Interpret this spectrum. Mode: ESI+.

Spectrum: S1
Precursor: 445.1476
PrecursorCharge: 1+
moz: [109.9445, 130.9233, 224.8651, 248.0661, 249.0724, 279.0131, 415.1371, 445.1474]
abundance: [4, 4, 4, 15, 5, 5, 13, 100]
annotation: [null, null, null, "C11H13NaO5+•", null, "C12H7O8+ (C9H19NaO lost)", "C20H24NaO8+ (CH2O lost)", "C21H26NaO9+ (precursor)"]
Call: The ion is C21H26NaO9+. (p = 0.98). RT = 161 s

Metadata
Organism: Homo sapiens
Mass spectrometer: Q Exactive
Preparation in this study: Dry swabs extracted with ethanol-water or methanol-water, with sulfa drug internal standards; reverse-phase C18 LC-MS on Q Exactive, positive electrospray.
Time: day 10
Method: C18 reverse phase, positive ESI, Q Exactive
Clinical group: Staphylococcus aureus device infection
Treatment: bacteriophage therapy with antibiotics
Extract: methanol-water (4:1)
Material: saliva swab
Project: Bacteriophage
